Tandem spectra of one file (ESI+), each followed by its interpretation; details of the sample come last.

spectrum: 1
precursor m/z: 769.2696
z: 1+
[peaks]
87.041: 14
94.023: 17
113.021: 25 [C3H6NaO3+]
118.911: 17
185.042: 31 [C6H10NaO5+]
188.943: 16
201.037: 63 [C6H10NaO6+]
203.053: 364 [C6H12NaO6+]
358.244: 18
410.136: 127 [C23H22O7+•]
411.127: 38 [C17H24NaO10+]
471.924: 20
559.194: 70 [C30H32NaO9+]
769.269: 999 [precursor]
ID: C37H46NaO16+; most likely C37H46O16 as [M+Na]+. No structure assigned. Class: Lignan glycosides. It comes off at 182 s.

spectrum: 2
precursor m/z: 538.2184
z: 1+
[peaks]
96.081: 143 [C6H10N+]
110.097: 216 [C7H12N+]
120.081: 143 [C8H10N+]
138.091: 512 [C8H12NO+]
166.086: 999 [C9H12NO2+]
172.039: 210 [C10H6NO2+]
190.050: 103 [C10H8NO3+]
204.066: 121 [C11H10NO3+]
278.065: 103
293.091: 162
297.122: 81
313.118: 82 [C17H17N2O4+]
325.119: 274 [C18H17N2O4+]
335.103: 118 [C19H15N2O4+]
341.114: 273 [C18H17N2O5+]
353.113: 270 [C19H17N2O5+]
488.183: 111 [C27H26N3O6+ (CH6O2 lost)]
506.193: 365 [C27H28N3O7+ (CH4O lost)]
ID: C28H32N3O8+; most likely C28H31N3O8 as [M+H]+. No structure assigned. It comes off at 167 s.

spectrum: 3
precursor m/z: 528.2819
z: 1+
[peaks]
85.029: 101 [C4H5O2+]
97.029: 74 [C5H5O2+]
239.181: 114
257.190: 999 [C18H25O+]
285.185: 532 [C19H25O2+]
303.196: 746 [C19H27O3+]
331.190: 689 [C20H27O4+]
349.202: 276 [C20H29O5+]
484.259: 60
ID: C26H42NO10+; most likely C26H38O10 as [M+NH4]+. No structure assigned. It comes off at 190 s.

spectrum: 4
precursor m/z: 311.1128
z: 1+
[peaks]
79.054: 124 [C6H7+]
91.054: 90 [C7H7+]
93.070: 172 [C7H9+]
95.049: 49 [C6H7O+]
99.044: 78 [C5H7O2+]
105.070: 188 [C8H9+]
107.049: 189 [C7H7O+]
107.086: 92 [C8H11+]
119.086: 285 [C9H11+]
121.101: 146 [C9H13+]
133.101: 347 [C10H13+]
137.096: 87 [C9H13O+]
143.086: 167 [C11H11+]
147.081: 310 [C10H11O+]
161.096: 999 [C11H13O+]
165.092: 100 [C10H13O2+]
189.092: 130 [C12H13O2+]
207.101: 72 [C12H15O3+]
ID: Ion C15H19O7+; neutral C15H18O7, RDBE 7; structure open. It comes off at 182 s.

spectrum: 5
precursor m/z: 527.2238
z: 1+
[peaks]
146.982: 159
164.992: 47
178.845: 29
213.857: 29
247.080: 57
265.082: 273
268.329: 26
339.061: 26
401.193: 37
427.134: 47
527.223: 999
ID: No annotation. It comes off at 212 s.

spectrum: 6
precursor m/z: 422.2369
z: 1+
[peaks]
81.070: 117 [C6H9+]
85.029: 124 [C4H5O2+]
86.060: 72 [C4H8NO+]
97.029: 43 [C5H5O2+]
98.097: 61 [C6H12N+]
102.055: 59 [C4H8NO2+]
104.071: 99 [C4H10NO2+]
110.097: 53 [C7H12N+]
112.112: 125 [C7H14N+]
120.066: 812 [C4H10NO3+]
123.117: 53 [C9H15+]
138.076: 58 [C4H12NO4+]
170.154: 80 [C10H20NO+]
184.134: 47 [C10H18NO2+]
202.144: 349 [C10H20NO3+]
242.175: 170 [C13H24NO3+]
260.186: 999 [C13H26NO4+]
264.107: 44 [C10H18NO7+]
ID: The ion is C19H36NO9+. It comes off at 176 s.

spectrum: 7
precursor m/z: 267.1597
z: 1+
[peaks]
81.070: 169 [C6H9+]
93.070: 105 [C7H9+]
95.049: 45 [C6H7O+]
97.029: 57 [C5H5O2+]
105.070: 163 [C8H9+]
107.086: 101 [C8H11+]
109.101: 113 [C8H13+]
119.086: 132 [C9H11+]
121.101: 999 [C9H13+]
133.101: 130 [C10H13+]
143.086: 48 [C11H11+]
145.101: 101 [C11H13+]
147.117: 98 [C11H15+]
159.117: 49 [C12H15+]
177.128: 149 [C12H17O+ (C3H6O3 lost)]
231.138: 41 [C15H19O2+ (2 H2O lost)]
249.147: 50
267.159: 311 [precursor]
ID: The ion is C15H23O4+. It comes off at 188 s.

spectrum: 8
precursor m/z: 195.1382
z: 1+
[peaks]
79.055: 371 [C6H7+]
81.070: 999 [C6H9+]
83.086: 174 [C6H11+]
91.054: 339 [C7H7+]
93.070: 914 [C7H9+]
95.086: 323 [C7H11+]
97.065: 145 [C6H9O+ (C6H10O lost)]
107.086: 413 [C8H11+ (C4H8O2 lost)]
117.070: 240 [C9H9+ (C3H10O2 lost)]
121.102: 192 [C9H13+ (C3H6O2 lost)]
131.086: 201 [C10H11+ (C2H8O2 lost)]
133.101: 387 [C10H13+ (C2H6O2 lost)]
135.117: 559 [C10H15+ (C2H4O2 lost)]
136.048: 297
149.133: 397 [C11H17+ (CH2O2 lost)]
159.117: 310 [C12H15+ (2 H2O lost)]
177.128: 210 [C12H17O+ (H2O lost)]
195.139: 361 [precursor]
ID: The ion is C12H19O2+. It comes off at 214 s.

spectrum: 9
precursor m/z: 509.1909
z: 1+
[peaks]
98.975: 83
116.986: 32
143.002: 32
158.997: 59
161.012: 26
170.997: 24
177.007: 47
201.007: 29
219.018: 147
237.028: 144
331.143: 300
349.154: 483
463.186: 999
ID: Unknown. It comes off at 184 s.

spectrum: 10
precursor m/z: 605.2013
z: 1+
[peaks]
95.092: 18
176.044: 18
177.054: 29
201.053: 26
361.105: 34 [C20H18NaO5+]
362.109: 21
363.120: 38 [C20H20NaO5+]
365.102: 23
371.111: 102 [C18H20NaO7+]
377.099: 106 [C20H18NaO6+]
380.123: 39
381.133: 35 [C22H21O6+]
392.125: 179
395.112: 140 [C22H19O7+]
410.134: 852 [C21H23NaO7+•]
411.143: 140
575.188: 72 [C30H32NaO10+ (CH2O lost)]
605.200: 999 [precursor]
ID: C31H34NaO11+; most likely C31H34O11 as [M+Na]+. No structure assigned. It comes off at 205 s.
Possible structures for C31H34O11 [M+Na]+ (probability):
COc1cc(C(=O)C(CO)Oc2c(OC)cc(C3Oc4c(OC)cc(C=CCO)cc4C3CO)cc2OC)ccc1O (in silico), p=18%
other, p=82%

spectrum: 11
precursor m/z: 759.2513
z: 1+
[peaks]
93.070: 215 [C7H9+]
121.101: 150 [C9H13+]
131.086: 103 [C10H11+]
149.097: 145 [C10H13O+]
287.055: 89 [C15H11O6+]
299.055: 526 [C16H11O6+]
311.053: 72
325.070: 106 [C18H13O6+]
329.066: 999 [C17H13O7+]
339.088: 74
353.067: 400 [C19H13O7+]
365.065: 83 [C20H13O7+]
377.066: 96 [C21H13O7+]
383.076: 165 [C20H15O8+]
395.076: 172 [C21H15O8+]
413.088: 159 [C21H17O9+]
431.098: 190 [C21H19O10+]
449.108: 198 [C21H21O11+]
ID: C37H43O17+; most likely C37H42O17 as [M+H]+. No structure assigned. It comes off at 198 s.

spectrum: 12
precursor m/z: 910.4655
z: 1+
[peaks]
79.055: 42 [C6H7+]
85.029: 190 [C4H5O2+]
91.055: 105 [C7H7+]
93.070: 691 [C7H9+]
97.029: 178 [C5H5O2+]
107.086: 999 [C8H11+]
115.039: 102 [C5H7O3+]
121.101: 38
127.039: 118 [C6H7O3+]
133.050: 104 [C5H9O4+]
135.117: 982 [C10H15+]
145.050: 131 [C6H9O4+]
206.924: 25
241.070: 29
259.082: 26
295.102: 37
464.251: 100 [C21H38NO10+]
474.855: 29
ID: [2M+NH4]+ of C21H34O10: CC1(C)C2CC=C(COC3OC(COC4OCC(O)(CO)C4O)C(O)C(O)C3O)C1C2, or an isomer much like it. Class: Prenol lipids. Another ion of the same compound would help confirm this. It comes off at 185 s.

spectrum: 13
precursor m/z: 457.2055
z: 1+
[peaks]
85.029: 40
95.086: 83 [C7H11+]
107.049: 37
107.086: 228 [C8H11+]
109.101: 72 [C8H13+]
121.101: 154 [C9H13+]
125.096: 39
127.040: 36
133.101: 884 [C10H13+]
135.080: 100 [C9H11O+]
137.096: 469 [C9H13O+]
147.117: 76 [C11H15+]
149.133: 145 [C11H17+]
151.112: 296 [C10H15O+]
163.148: 67 [C12H19+]
173.133: 125 [C13H17+]
191.143: 999 [C13H19O+]
209.154: 240 [C13H21O2+]
ID: The ion is C22H33O10+. Class: Fatty Acyls. It comes off at 177 s.

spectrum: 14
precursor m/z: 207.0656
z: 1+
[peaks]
91.054: 310 [C7H7+ benzyl/tropylium]
95.086: 25
119.049: 699 [C8H7O+ (C3H4O3 lost)]
119.086: 25
147.044: 669 [C9H7O2+ coumaroyl acylium]
149.096: 31
157.040: 23
175.039: 999 [C10H7O3+ (CH4O lost)]
179.070: 56 [C10H11O3+ (CO lost)]
192.042: 29
207.066: 334 [precursor]
ID: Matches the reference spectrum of Sinapic acid. Formula C11H12O5, ion [M+H-H2O]+, structure C(=O)(O)C=Cc1cc(OC)c(O)c(OC)c1. Belongs to Phenylpropanoids and polyketides > Cinnamic acids and derivatives. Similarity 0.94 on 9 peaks. It comes off at 193 s.

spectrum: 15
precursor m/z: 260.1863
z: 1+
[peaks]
81.070: 17 [C6H9+]
82.065: 17 [C5H8N+]
83.086: 8
87.044: 27 [C4H7O2+]
98.060: 33 [C5H8NO+]
105.055: 7
120.066: 7
123.080: 8
128.143: 7
139.135: 6
140.144: 6
152.143: 7
156.139: 226 [C9H18NO+]
158.082: 14 [C7H12NO3+]
182.154: 6
201.131: 16
242.175: 181 [C13H24NO3+ (H2O lost)]
260.186: 999 [precursor]
ID: The ion is C13H26NO4+. It comes off at 190 s.

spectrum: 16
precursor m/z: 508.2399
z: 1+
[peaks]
78.970: 25
81.034: 25
81.070: 35
85.029: 999 [C4H5O2+]
91.039: 70 [C3H7O3+]
93.070: 157 [C7H9+]
97.028: 357 [C5H5O2+]
109.029: 122 [C6H5O2+]
121.101: 338 [C9H13+]
127.039: 352 [C6H7O3+]
139.113: 47 [C9H15O+]
145.050: 607 [C6H9O4+]
149.096: 51 [C10H13O+]
163.061: 125 [C6H11O5+]
167.107: 166 [C10H15O2+]
177.055: 49 [C10H9O3+]
193.845: 36
ID: C22H38NO12+; most likely C22H34O12 as [M+NH4]+. No structure assigned. It comes off at 176 s.
Possible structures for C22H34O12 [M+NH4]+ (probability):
jasminoside R, CC1=C(C(=O)OC2OC(COC3OC(CO)C(O)C(O)C3O)C(O)C(O)C2O)C(C)(C)CC=C1, p=21%
CCC=CCC=CC=CC(=O)OC1OC(CO)C(O)C(O)C1OC1OC(CO)C(O)C(O)C1O, p=6%
other, p=73%

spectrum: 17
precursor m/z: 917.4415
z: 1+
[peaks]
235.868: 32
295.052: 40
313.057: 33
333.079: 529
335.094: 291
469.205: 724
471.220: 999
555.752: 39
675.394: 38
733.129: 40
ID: No annotation. It comes off at 187 s.

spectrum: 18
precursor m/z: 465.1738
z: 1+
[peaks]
155.105: 214 [C7H16NaO2+]
188.213: 38
189.016: 205 [C8H6NaO4+]
246.862: 36
296.844: 40
303.120: 999 [C15H20NaO5+]
317.157: 622 [C13H26NaO7+]
465.173: 893 [precursor]
ID: C21H30NaO10+; most likely C21H30O10 as [M+Na]+. No structure assigned. It comes off at 179 s.

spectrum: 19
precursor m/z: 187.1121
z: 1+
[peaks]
79.055: 27 [C6H7+]
86.956: 31
88.022: 232
93.070: 75 [C7H9+ (C6H6O lost)]
95.049: 28 [C6H7O+ (C7H8 lost)]
105.070: 39 [C8H9+ (C5H6O lost)]
107.050: 41 [C7H7O+ (C6H8 lost)]
131.086: 108 [C10H11+ (C3H4O lost)]
143.086: 35 [C11H11+ (C2H4O lost)]
145.065: 114 [C10H9O+ (C3H6 lost)]
145.101: 110 [C11H13+ (C2H2O lost)]
154.078: 33 [C12H10+•]
158.073: 44 [C11H10O+•]
159.080: 276 [C11H11O+ (C2H4 lost)]
159.117: 192 [C12H15+ (CO lost)]
169.101: 136 [C13H13+ (H2O lost)]
172.089: 112 [C12H12O+•]
187.112: 999 [precursor]
ID: The ion is C13H15O+. It comes off at 201 s.

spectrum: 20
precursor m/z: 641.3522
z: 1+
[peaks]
201.037: 26
275.074: 25
333.079: 972 [C11H18NaO10+]
335.095: 451 [C11H20NaO10+]
641.352: 999 [precursor]
ID: C31H54NaO12+; most likely C31H54O12 as [M+Na]+. No structure assigned. Class: Prenol lipids. It comes off at 217 s.

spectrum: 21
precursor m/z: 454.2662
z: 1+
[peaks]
83.086: 42 [C6H11+]
85.029: 999 [C4H5O2+]
97.029: 699 [C5H5O2+]
99.044: 43 [C5H7O2+]
109.029: 49 [C6H5O2+]
115.039: 380 [C5H7O3+]
127.039: 411 [C6H7O3+]
133.050: 322 [C5H9O4+]
143.143: 77 [C9H19O+]
145.050: 577 [C6H9O4+]
150.077: 45 [C5H12NO4+]
163.061: 39
241.071: 42 [C11H13O6+]
245.203: 39
254.083: 46
259.081: 45
313.120: 79
414.136: 43
ID: C20H40NO10+; most likely C20H36O10 as [M+NH4]+. No structure assigned. It comes off at 191 s.

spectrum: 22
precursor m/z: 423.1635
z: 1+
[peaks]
103.034: 19
134.025: 24
287.040: 32 [C11H11O9+]
289.056: 26 [C11H13O9+]
337.161: 53
379.173: 314 [C18H28NaO7+ (CO2 lost)]
423.163: 999 [precursor]
ID: C19H28NaO9+; most likely C19H28O9 as [M+Na]+. No structure assigned. It comes off at 209 s.
Possible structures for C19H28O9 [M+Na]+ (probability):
CC1(C)C2CC=C(COC3OC(COC(=O)CC(=O)O)C(O)C(O)C3O)C1C2 (in silico), p=12%
other, p=88%

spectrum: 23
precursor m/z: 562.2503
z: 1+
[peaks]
93.070: 51 [C7H9+]
97.065: 53 [C6H9O+]
105.070: 217 [C8H9+]
121.065: 279 [C8H9O+]
125.060: 54 [C7H9O2+]
133.065: 247 [C9H9O+]
143.070: 80 [C7H11O3+]
145.101: 325 [C11H13+]
159.080: 65 [C11H11O+]
159.117: 75 [C12H15+]
162.022: 59
173.096: 999 [C12H13O+]
187.112: 616 [C13H15O+]
197.096: 192 [C14H13O+]
205.123: 245 [C13H17O2+]
215.107: 937 [C14H15O2+]
233.118: 659 [C14H17O3+]
337.128: 159 [C17H21O7+]
ID: C25H40NO13+; most likely C25H36O13 as [M+NH4]+. No structure assigned. It comes off at 199 s.

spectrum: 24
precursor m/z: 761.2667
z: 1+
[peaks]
93.070: 331 [C7H9+]
121.101: 397 [C9H13+]
149.097: 85 [C10H13O+]
177.055: 76 [C10H9O3+]
283.060: 617 [C16H11O5+]
295.060: 70 [C17H11O5+]
309.078: 87
313.070: 999 [C17H13O6+]
313.104: 75
323.093: 74
337.071: 549 [C19H13O6+]
361.069: 62
367.083: 82 [C20H15O7+]
379.081: 214 [C21H15O7+]
397.093: 98 [C21H17O8+]
415.102: 252 [C21H19O9+]
433.114: 302 [C21H21O10+]
729.275: 57
ID: C37H45O17+; most likely C37H44O17 as [M+H]+. No structure assigned. Class: Flavonoids. It comes off at 174 s.

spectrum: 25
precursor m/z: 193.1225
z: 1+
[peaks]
91.054: 99 [C7H7+]
93.070: 71 [C7H9+]
105.070: 624 [C8H9+ (C4H8O2 lost)]
107.086: 58 [C8H11+ (C4H6O2 lost)]
109.065: 22
119.086: 330 [C9H11+ (C3H6O2 lost)]
133.101: 999 [C10H13+ (C2H4O2 lost)]
147.117: 733 [C11H15+ (CH2O2 lost)]
151.112: 51 [C10H15O+ (C2H2O lost)]
175.112: 64 [C12H15O+ (H2O lost)]
175.148: 57
193.122: 89 [precursor]
ID: The ion is C12H17O2+. It comes off at 179 s.

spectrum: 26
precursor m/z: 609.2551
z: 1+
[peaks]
91.054: 49 [C7H7+]
119.049: 71 [C8H7O+]
147.044: 110 [C9H7O2+]
175.039: 420 [C10H7O3+]
207.065: 999 [C11H11O4+]
351.108: 56 [C17H19O8+]
369.117: 48 [C17H21O9+]
ID: The ion is C30H41O13+. It comes off at 172 s.

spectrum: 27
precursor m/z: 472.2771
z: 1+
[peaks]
85.029: 999 [C4H5O2+]
97.029: 233 [C5H5O2+]
109.029: 83 [C6H5O2+]
127.039: 446 [C6H7O3+]
131.863: 46
145.050: 687 [C6H9O4+]
163.060: 69 [C6H11O5+]
273.152: 58
ID: C20H42NO11+; most likely C20H38O11 as [M+NH4]+. No structure assigned. Class: Fatty Acyls. It comes off at 178 s.
Possible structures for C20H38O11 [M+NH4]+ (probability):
CCCCCCCCOC1OC(CO)C(OC2OC(CO)C(O)C(O)C2O)C(O)C1O, p=18%
other, p=82%

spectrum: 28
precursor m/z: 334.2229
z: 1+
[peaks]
88.076: 31
146.081: 285 [C6H12NO3+]
150.076: 157 [C5H12NO4+]
204.087: 85 [C8H14NO5+]
205.095: 27
222.098: 999 [C8H16NO6+]
334.223: 753 [precursor]
ID: Best ion formula, uncertain: C16H32NO6+. It comes off at 203 s.

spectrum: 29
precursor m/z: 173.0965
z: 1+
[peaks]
90.025: 8
99.003: 11
105.070: 38 [C8H9+ (C4H4O lost)]
117.070: 46 [C9H9+ (C3H4O lost)]
122.019: 87
129.070: 10
130.077: 16
131.086: 39 [C10H11+ (C2H2O lost)]
132.004: 14
143.085: 21 [C11H11+ (CH2O lost)]
145.065: 36 [C10H9O+ (C2H4 lost)]
145.101: 288 [C11H13+ (CO lost)]
150.015: 112
155.086: 102 [C12H11+ (H2O lost)]
158.073: 204 [C11H10O+•]
158.110: 11
173.096: 999 [precursor]
ID: The ion is C12H13O+. It comes off at 202 s.

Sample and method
Organism: Cucumis melo
MS platform: Q Exactive
Treatment: Pseudomonas 1606 and 3610 together
Material: stem 2
Dataset: bacterized plants
